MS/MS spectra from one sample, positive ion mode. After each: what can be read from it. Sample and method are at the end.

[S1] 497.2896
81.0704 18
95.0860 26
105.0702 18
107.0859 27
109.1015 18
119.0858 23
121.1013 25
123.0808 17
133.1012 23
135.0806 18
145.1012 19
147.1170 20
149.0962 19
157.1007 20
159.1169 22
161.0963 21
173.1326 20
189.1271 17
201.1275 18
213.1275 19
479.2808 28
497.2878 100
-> The ion is C30H41O6+. RT = 10.3 min.
Peaks:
- m/z 497.2878 C30H41O6+ (precursor)
- m/z 479.2808 C30H39O5+ loss of H2O
- m/z 213.1275 C15H17O+
- m/z 201.1275 C14H17O+
- m/z 189.1271 C13H17O+
- m/z 173.1326 C13H17+
- m/z 147.1170 C11H15+
- m/z 119.0858 C9H11+
- m/z 109.1015 C8H13+
- m/z 107.0859 C8H11+
- m/z 105.0702 C8H9+
- m/z 95.0860 C7H11+
- m/z 81.0704 C6H9+

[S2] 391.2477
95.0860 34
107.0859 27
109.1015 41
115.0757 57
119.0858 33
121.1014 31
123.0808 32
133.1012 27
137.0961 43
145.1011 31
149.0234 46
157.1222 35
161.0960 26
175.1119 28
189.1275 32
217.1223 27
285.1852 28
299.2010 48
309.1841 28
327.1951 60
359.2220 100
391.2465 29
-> The ion is C23H35O5+. RT = 10.3 min.
Peaks:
- m/z 391.2465 C23H35O5+ (precursor)
- m/z 359.2220 C22H31O4+ loss of CH4O
- m/z 327.1951 C21H27O3+ loss of C2H8O2
- m/z 299.2010 C20H27O2+ loss of C3H8O3
- m/z 285.1852 C19H25O2+
- m/z 217.1223 C14H17O2+
- m/z 189.1275 C13H17O+
- m/z 157.1222 C9H17O2+
- m/z 149.0234 C8H5O3+
- m/z 137.0961 C9H13O+
- m/z 119.0858 C9H11+
- m/z 115.0757 C6H11O2+
- m/z 109.1015 C8H13+
- m/z 107.0859 C8H11+
- m/z 95.0860 C7H11+

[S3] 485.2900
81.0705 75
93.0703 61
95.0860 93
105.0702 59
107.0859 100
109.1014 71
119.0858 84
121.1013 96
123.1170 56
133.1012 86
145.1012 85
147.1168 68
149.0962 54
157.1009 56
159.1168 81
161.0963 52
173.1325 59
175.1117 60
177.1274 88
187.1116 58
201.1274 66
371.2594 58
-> No confident match or formula. RT = 10.4 min

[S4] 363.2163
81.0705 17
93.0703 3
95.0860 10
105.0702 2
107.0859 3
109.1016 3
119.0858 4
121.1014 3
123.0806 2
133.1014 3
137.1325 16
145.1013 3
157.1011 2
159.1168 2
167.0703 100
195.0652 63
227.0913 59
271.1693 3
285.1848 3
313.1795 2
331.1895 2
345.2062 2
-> Ion C21H31O5+, likely [M+H]+ of C21H30O5; structure open. RT = 10.4 min.
Peaks:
- m/z 227.0913 C11H15O5+
- m/z 195.0652 C10H11O4+
- m/z 167.0703 C9H11O3+
- m/z 137.1325 C10H17+
- m/z 95.0860 C7H11+
- m/z 81.0705 C6H9+

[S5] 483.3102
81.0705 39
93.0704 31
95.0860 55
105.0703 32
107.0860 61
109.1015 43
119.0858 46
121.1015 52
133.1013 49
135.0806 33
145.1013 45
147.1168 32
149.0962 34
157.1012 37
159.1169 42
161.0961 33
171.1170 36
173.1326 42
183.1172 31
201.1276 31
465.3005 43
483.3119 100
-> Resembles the [M+H]+ spectrum of 11-Anhydro-16-oxoalisol A (CC(CC(O)C(O)C(C)(C)O)C1=C2C=CC3C4(C)CCC(=O)C(C)(C)C4CCC3(C)C2(C)CC1=O, m/z 487.3418); the precursor differs by -H4. Formula C30H42O5, [M+H]+. Treat the relationship as a lead only. RT = 10.4 min.
Peaks:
- m/z 483.3119 C30H43O5+ (precursor)
- m/z 201.1276 C14H17O+
- m/z 183.1172 C14H15+
- m/z 173.1326 C13H17+
- m/z 171.1170 C13H15+
- m/z 147.1168 C11H15+
- m/z 119.0858 C9H11+
- m/z 109.1015 C8H13+
- m/z 107.0860 C8H11+
- m/z 105.0703 C8H9+
- m/z 95.0860 C7H11+
- m/z 93.0704 C7H9+
- m/z 81.0705 C6H9+

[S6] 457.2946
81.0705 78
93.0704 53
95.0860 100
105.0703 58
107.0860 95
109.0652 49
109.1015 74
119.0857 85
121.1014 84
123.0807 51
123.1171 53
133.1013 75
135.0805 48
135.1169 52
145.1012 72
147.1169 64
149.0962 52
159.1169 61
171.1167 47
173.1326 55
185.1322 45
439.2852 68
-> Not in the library, but it fragments like a known compound (CC(C(=O)O)C1CCC2(C)C3C(=O)C=C4C(CCC(=O)C4(C)C)C3(C)CCC12C) offset by +56.0262 = +C3H4O. So [M+H]+ of C28H40O5. The formula is firmer than the structure. RT = 10.4 min.
Peaks:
- m/z 439.2852 C28H39O4+ loss of H2O
- m/z 173.1326 C13H17+
- m/z 171.1167 C13H15+
- m/z 147.1169 C11H15+
- m/z 135.1169 C10H15+
- m/z 123.1171 C9H15+
- m/z 119.0857 C9H11+
- m/z 109.1015 C8H13+
- m/z 109.0652 C7H9O+
- m/z 107.0860 C8H11+
- m/z 105.0703 C8H9+
- m/z 95.0860 C7H11+
- m/z 93.0704 C7H9+
- m/z 81.0705 C6H9+

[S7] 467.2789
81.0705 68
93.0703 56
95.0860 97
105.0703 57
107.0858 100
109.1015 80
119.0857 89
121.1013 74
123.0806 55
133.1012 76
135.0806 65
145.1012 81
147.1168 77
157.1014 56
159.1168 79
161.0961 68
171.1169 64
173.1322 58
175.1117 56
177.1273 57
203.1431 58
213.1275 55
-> Unassigned. RT = 10.4 min

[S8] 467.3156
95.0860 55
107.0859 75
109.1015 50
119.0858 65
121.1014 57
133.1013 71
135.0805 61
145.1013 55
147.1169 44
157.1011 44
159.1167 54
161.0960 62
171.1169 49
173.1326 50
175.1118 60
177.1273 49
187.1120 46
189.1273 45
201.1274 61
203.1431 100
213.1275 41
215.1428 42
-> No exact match. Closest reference: Orbifomitellic acid, CC(C)=CCCC(C)C1CCC2(C)C3=C(CCC12C)C1(C)CCC(O)C(C)(C(=O)O)C1CC3=O ([M+H]+ 471.3469), shifted by -4.0313 (-H4). Formula C30H42O4, [M+H]+. The link is tentative. RT = 10.5 min.
Peaks:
- m/z 213.1275 C15H17O+
- m/z 203.1431 C14H19O+
- m/z 201.1274 C14H17O+
- m/z 189.1273 C13H17O+
- m/z 173.1326 C13H17+
- m/z 171.1169 C13H15+
- m/z 147.1169 C11H15+
- m/z 119.0858 C9H11+
- m/z 109.1015 C8H13+
- m/z 107.0859 C8H11+

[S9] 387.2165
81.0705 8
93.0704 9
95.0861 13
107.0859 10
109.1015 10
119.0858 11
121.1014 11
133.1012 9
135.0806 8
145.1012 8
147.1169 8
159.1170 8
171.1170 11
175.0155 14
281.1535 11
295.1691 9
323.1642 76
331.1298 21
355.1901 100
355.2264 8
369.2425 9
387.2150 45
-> The ion is C23H31O5+. RT = 10.5 min.
Peaks:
- m/z 387.2150 C23H31O5+ (precursor)
- m/z 355.1901 C22H27O4+ loss of CH4O
- m/z 323.1642 C21H23O3+ loss of C2H8O2
- m/z 295.1691 C20H23O2+ loss of C3H8O3
- m/z 281.1535 C19H21O2+
- m/z 171.1170 C13H15+
- m/z 147.1169 C11H15+
- m/z 119.0858 C9H11+
- m/z 109.1015 C8H13+
- m/z 107.0859 C8H11+
- m/z 95.0861 C7H11+
- m/z 93.0704 C7H9+
- m/z 81.0705 C6H9+

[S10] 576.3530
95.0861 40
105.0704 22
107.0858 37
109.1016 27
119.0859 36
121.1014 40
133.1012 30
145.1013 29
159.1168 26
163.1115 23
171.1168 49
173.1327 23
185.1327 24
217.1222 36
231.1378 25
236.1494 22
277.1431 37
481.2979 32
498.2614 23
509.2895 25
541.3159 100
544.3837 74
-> The ion is C32H50NO8+. RT = 10.5 min.
Peaks:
- m/z 541.3159 C32H45O7+ loss of H2O + NH3
- m/z 509.2895 C31H41O6+ loss of CH9NO2
- m/z 498.2614 C29H38O7+•
- m/z 277.1431 C16H21O4+
- m/z 236.1494 C10H22NO5+
- m/z 231.1378 C15H19O2+
- m/z 217.1222 C14H17O2+
- m/z 185.1327 C14H17+
- m/z 173.1327 C13H17+
- m/z 171.1168 C13H15+
- m/z 163.1115 C11H15O+
- m/z 119.0859 C9H11+
- m/z 109.1016 C8H13+
- m/z 107.0858 C8H11+
- m/z 105.0704 C8H9+
- m/z 95.0861 C7H11+

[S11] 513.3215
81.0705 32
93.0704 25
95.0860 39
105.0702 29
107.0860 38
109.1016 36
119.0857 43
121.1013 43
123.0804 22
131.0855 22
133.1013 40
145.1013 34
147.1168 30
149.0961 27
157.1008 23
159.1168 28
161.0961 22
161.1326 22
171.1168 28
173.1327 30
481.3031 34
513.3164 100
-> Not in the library, but it fragments like Alisol C monoacetate (CC(=O)OC(CC(C)C1=C2CC(O)C3C4(C)CCC(=O)C(C)(C)C4CCC3(C)C2(C)CC1=O)C1OC1(C)C) offset by -16.0313 = -CH4. Likely C31H44O6, observed as [M+H]+. The formula is firmer than the structure. RT = 10.6 min.
Peaks:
- m/z 513.3164 C31H45O6+ (precursor)
- m/z 173.1327 C13H17+
- m/z 171.1168 C13H15+
- m/z 161.1326 C12H17+
- m/z 147.1168 C11H15+
- m/z 131.0855 C10H11+
- m/z 119.0857 C9H11+
- m/z 109.1016 C8H13+
- m/z 107.0860 C8H11+
- m/z 105.0702 C8H9+
- m/z 95.0860 C7H11+
- m/z 93.0704 C7H9+
- m/z 81.0705 C6H9+

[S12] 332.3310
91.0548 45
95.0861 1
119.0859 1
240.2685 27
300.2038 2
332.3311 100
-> The ion is C23H42N+. Likely class: Benzene and substituted derivatives. RT = 10.6 min.
Peaks:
- m/z 332.3311 C23H42N+ (precursor)
- m/z 240.2685 C16H34N+ loss of C7H8
- m/z 91.0548 C7H7+

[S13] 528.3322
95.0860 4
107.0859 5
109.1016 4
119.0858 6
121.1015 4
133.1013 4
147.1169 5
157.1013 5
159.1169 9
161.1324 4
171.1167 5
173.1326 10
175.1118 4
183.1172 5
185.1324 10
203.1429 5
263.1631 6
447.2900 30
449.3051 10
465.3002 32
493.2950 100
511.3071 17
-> Ion C31H46NO6+, likely [M+NH4]+ of C31H42O6; structure open. RT = 10.6 min.
Peaks:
- m/z 511.3071 C31H43O6+ loss of NH3
- m/z 493.2950 C31H41O5+ loss of H2O + NH3
- m/z 465.3002 C30H41O4+ loss of CH5NO2
- m/z 449.3051 C30H41O3+ loss of CH5NO3
- m/z 447.2900 C30H39O3+ loss of CH7NO3
- m/z 203.1429 C14H19O+
- m/z 185.1324 C14H17+
- m/z 183.1172 C14H15+
- m/z 173.1326 C13H17+
- m/z 171.1167 C13H15+
- m/z 161.1324 C12H17+
- m/z 147.1169 C11H15+
- m/z 119.0858 C9H11+
- m/z 109.1016 C8H13+
- m/z 107.0859 C8H11+
- m/z 95.0860 C7H11+

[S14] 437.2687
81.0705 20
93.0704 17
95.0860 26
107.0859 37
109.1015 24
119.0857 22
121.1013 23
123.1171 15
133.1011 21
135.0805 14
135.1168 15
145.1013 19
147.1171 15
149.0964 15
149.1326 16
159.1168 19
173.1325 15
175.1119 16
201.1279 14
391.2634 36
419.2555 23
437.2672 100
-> Ion formula probably C28H37O4+. RT = 10.6 min.
Peaks:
- m/z 437.2672 C28H37O4+ (precursor)
- m/z 391.2634 C27H35O2+ loss of CH2O2
- m/z 201.1279 C14H17O+
- m/z 173.1325 C13H17+
- m/z 149.1326 C11H17+
- m/z 147.1171 C11H15+
- m/z 135.1168 C10H15+
- m/z 123.1171 C9H15+
- m/z 119.0857 C9H11+
- m/z 109.1015 C8H13+
- m/z 107.0859 C8H11+
- m/z 95.0860 C7H11+
- m/z 93.0704 C7H9+
- m/z 81.0705 C6H9+

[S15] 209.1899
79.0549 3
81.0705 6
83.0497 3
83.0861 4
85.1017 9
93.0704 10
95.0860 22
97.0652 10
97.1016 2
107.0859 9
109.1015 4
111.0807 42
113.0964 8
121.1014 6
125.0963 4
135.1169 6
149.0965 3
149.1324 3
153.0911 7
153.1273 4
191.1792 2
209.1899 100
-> The ion is C14H25O+. RT = 10.7 min.
Peaks:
- m/z 209.1899 C14H25O+ (precursor)
- m/z 191.1792 C14H23+ loss of H2O
- m/z 153.1273 C10H17O+ loss of C4H8
- m/z 149.1324 C11H17+ loss of C3H8O
- m/z 135.1169 C10H15+ loss of C4H10O
- m/z 125.0963 C8H13O+ loss of C6H12
- m/z 113.0964 C7H13O+ loss of C7H12
- m/z 111.0807 C7H11O+ loss of C7H14
- m/z 109.1015 C8H13+
- m/z 107.0859 C8H11+
- m/z 97.1016 C7H13+
- m/z 97.0652 C6H9O+
- m/z 95.0860 C7H11+
- m/z 93.0704 C7H9+
- m/z 85.1017 C6H13+
- m/z 83.0861 C6H11+
- m/z 83.0497 C5H7O+
- m/z 81.0705 C6H9+
- m/z 79.0549 C6H7+

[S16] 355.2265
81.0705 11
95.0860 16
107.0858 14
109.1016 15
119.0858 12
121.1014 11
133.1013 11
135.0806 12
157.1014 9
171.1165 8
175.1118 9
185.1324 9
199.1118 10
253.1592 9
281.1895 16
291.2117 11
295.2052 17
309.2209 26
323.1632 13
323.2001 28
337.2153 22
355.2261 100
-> The ion is C23H31O3+. RT = 10.7 min.
Peaks:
- m/z 355.2261 C23H31O3+ (precursor)
- m/z 323.2001 C22H27O2+ loss of CH4O
- m/z 309.2209 C22H29O+ loss of CH2O2
- m/z 295.2052 C21H27O+ loss of C2H4O2
- m/z 291.2117 C22H27+ loss of CH2O2 + H2O
- m/z 281.1895 C20H25O+ loss of C3H6O2
- m/z 253.1592 C18H21O+
- m/z 199.1118 C14H15O+
- m/z 185.1324 C14H17+
- m/z 171.1165 C13H15+
- m/z 119.0858 C9H11+
- m/z 109.1016 C8H13+
- m/z 107.0858 C8H11+
- m/z 95.0860 C7H11+
- m/z 81.0705 C6H9+

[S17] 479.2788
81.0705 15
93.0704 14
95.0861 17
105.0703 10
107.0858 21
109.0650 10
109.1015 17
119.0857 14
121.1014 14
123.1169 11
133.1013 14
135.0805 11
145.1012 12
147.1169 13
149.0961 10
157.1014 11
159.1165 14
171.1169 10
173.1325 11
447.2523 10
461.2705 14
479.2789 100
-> Ion formula probably C30H39O5+. RT = 10.7 min.
Peaks:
- m/z 479.2789 C30H39O5+ (precursor)
- m/z 461.2705 C30H37O4+ loss of H2O
- m/z 447.2523 C29H35O4+ loss of CH4O
- m/z 173.1325 C13H17+
- m/z 171.1169 C13H15+
- m/z 147.1169 C11H15+
- m/z 123.1169 C9H15+
- m/z 119.0857 C9H11+
- m/z 109.1015 C8H13+
- m/z 109.0650 C7H9O+
- m/z 107.0858 C8H11+
- m/z 105.0703 C8H9+
- m/z 95.0861 C7H11+
- m/z 93.0704 C7H9+
- m/z 81.0705 C6H9+

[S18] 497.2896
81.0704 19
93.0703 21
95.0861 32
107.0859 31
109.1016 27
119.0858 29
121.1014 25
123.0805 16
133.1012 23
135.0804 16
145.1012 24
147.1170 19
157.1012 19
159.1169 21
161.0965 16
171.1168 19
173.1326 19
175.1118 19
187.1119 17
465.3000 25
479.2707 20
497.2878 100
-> The ion is C30H41O6+. RT = 10.7 min.
Peaks:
- m/z 497.2878 C30H41O6+ (precursor)
- m/z 173.1326 C13H17+
- m/z 171.1168 C13H15+
- m/z 147.1170 C11H15+
- m/z 119.0858 C9H11+
- m/z 109.1016 C8H13+
- m/z 107.0859 C8H11+
- m/z 95.0861 C7H11+
- m/z 93.0703 C7H9+
- m/z 81.0704 C6H9+

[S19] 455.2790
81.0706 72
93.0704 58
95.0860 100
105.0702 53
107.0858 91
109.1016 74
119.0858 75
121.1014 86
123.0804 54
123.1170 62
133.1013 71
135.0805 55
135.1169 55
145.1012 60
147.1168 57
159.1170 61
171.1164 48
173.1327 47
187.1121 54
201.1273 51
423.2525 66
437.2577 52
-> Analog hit: 5-[5-(acetyloxymethyl)-1,2,4a-trimethyl-7-oxo-3,4,8,8a-tetrahydro-2H-naphthalen-1-yl]-3-methylpentanoic acid | CC(=O)OCC1=CC(=O)CC2C1(C)CCC(C)C2(C)CCC(C)CC(=O)O | [M+H]+ | delta +76.0313 | +C6H4. Likely C28H38O5, observed as [M+H]+. Treat the relationship as a lead only. RT = 10.7 min.
Peaks:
- m/z 173.1327 C13H17+
- m/z 171.1164 C13H15+
- m/z 147.1168 C11H15+
- m/z 135.1169 C10H15+
- m/z 123.1170 C9H15+
- m/z 119.0858 C9H11+
- m/z 109.1016 C8H13+
- m/z 107.0858 C8H11+
- m/z 105.0702 C8H9+
- m/z 95.0860 C7H11+
- m/z 93.0704 C7H9+
- m/z 81.0706 C6H9+

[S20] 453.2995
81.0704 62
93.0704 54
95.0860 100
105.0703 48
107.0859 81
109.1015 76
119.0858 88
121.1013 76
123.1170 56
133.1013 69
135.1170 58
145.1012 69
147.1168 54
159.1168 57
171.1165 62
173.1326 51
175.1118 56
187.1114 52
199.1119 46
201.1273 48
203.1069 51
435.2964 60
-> Unassigned. RT = 10.7 min

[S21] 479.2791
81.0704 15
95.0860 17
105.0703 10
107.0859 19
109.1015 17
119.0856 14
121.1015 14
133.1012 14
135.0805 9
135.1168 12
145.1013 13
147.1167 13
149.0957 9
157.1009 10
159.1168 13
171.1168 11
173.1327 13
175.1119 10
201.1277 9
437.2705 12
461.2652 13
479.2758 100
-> No confident match or formula. RT = 10.8 min

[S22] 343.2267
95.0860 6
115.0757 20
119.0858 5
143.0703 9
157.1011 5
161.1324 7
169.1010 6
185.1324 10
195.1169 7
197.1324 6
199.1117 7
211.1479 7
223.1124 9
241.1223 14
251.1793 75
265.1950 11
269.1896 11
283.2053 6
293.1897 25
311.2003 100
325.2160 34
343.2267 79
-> The ion is C22H31O3+. RT = 10.8 min.
Peaks:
- m/z 343.2267 C22H31O3+ (precursor)
- m/z 325.2160 C22H29O2+ loss of H2O
- m/z 311.2003 C21H27O2+ loss of CH4O
- m/z 293.1897 C21H25O+ loss of CH6O2
- m/z 283.2053 C20H27O+ loss of C2H4O2
- m/z 269.1896 C19H25O+ loss of C3H6O2
- m/z 265.1950 C20H25+ loss of C2H6O3
- m/z 251.1793 C19H23+ loss of C3H8O3
- m/z 241.1223 C16H17O2+
- m/z 211.1479 C16H19+
- m/z 199.1117 C14H15O+
- m/z 197.1324 C15H17+
- m/z 195.1169 C15H15+
- m/z 185.1324 C14H17+
- m/z 169.1010 C13H13+
- m/z 161.1324 C12H17+
- m/z 143.0703 C7H11O3+
- m/z 119.0858 C9H11+
- m/z 115.0757 C6H11O2+
- m/z 95.0860 C7H11+

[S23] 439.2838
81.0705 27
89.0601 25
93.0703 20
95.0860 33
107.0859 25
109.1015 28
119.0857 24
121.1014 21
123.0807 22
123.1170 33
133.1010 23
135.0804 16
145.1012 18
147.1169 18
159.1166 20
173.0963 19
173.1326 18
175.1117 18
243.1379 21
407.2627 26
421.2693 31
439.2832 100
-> The ion is C28H39O4+. RT = 10.9 min.
Peaks:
- m/z 439.2832 C28H39O4+ (precursor)
- m/z 243.1379 C16H19O2+
- m/z 173.1326 C13H17+
- m/z 147.1169 C11H15+
- m/z 123.1170 C9H15+
- m/z 119.0857 C9H11+
- m/z 109.1015 C8H13+
- m/z 107.0859 C8H11+
- m/z 95.0860 C7H11+
- m/z 93.0703 C7H9+
- m/z 81.0705 C6H9+

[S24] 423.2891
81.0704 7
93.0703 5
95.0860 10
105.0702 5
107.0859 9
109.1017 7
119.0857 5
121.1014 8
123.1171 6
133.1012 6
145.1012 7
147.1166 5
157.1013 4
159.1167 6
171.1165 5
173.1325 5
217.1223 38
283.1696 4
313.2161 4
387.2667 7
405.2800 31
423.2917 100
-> The ion is C28H39O3+. RT = 10.9 min.
Peaks:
- m/z 423.2917 C28H39O3+ (precursor)
- m/z 405.2800 C28H37O2+ loss of H2O
- m/z 313.2161 C21H29O2+
- m/z 283.1696 C19H23O2+
- m/z 217.1223 C14H17O2+
- m/z 173.1325 C13H17+
- m/z 171.1165 C13H15+
- m/z 147.1166 C11H15+
- m/z 123.1171 C9H15+
- m/z 119.0857 C9H11+
- m/z 109.1017 C8H13+
- m/z 107.0859 C8H11+
- m/z 105.0702 C8H9+
- m/z 95.0860 C7H11+
- m/z 93.0703 C7H9+
- m/z 81.0704 C6H9+

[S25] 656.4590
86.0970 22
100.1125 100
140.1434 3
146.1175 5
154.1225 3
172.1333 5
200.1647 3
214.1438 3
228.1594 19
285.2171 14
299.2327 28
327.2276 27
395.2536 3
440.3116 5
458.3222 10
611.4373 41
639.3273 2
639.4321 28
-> Ion C33H62N5O8+, likely [M+NH4]+ of C33H58N4O8; structure open. Likely class: Peptidomimetics. RT = 10.9 min.
Peaks:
- m/z 639.4321 C33H59N4O8+ loss of NH3
- m/z 611.4373 C32H59N4O7+ loss of CH3NO
- m/z 458.3222 C23H44N3O6+
- m/z 440.3116 C23H42N3O5+
- m/z 327.2276 C17H31N2O4+
- m/z 299.2327 C16H31N2O3+
- m/z 285.2171 C15H29N2O3+
- m/z 228.1594 C12H22NO3+
- m/z 172.1333 C9H18NO2+
- m/z 146.1175 C7H16NO2+
- m/z 100.1125 C6H14N+
- m/z 86.0970 C5H12N+
Structure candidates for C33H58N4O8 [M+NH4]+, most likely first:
- CC(C)CC1NC(=O)C(C(C)C)NC(=O)CC(C)COC(=O)C(CC(C)C)N(C)C(=O)C(C(C)C)NC(=O)C(C(C)C)OC1=O, p=0.16
- Sporidesmolide-I, CC(C)CC1N=C(O)C(C(C)C)N=C(O)C(C(C)C)OC(=O)C(CC(C)C)N(C)C(=O)C(C(C)C)N=C(O)C(C(C)C)OC1=O, p=0.07
- something else, p=0.77

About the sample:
Source given for the study: environmental samples
Mass spectrometer: Q Exactive
Preparation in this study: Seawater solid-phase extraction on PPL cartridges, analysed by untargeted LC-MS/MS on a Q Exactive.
Material: coastal sea water DOM
Extract: PPL solid-phase extraction
Study: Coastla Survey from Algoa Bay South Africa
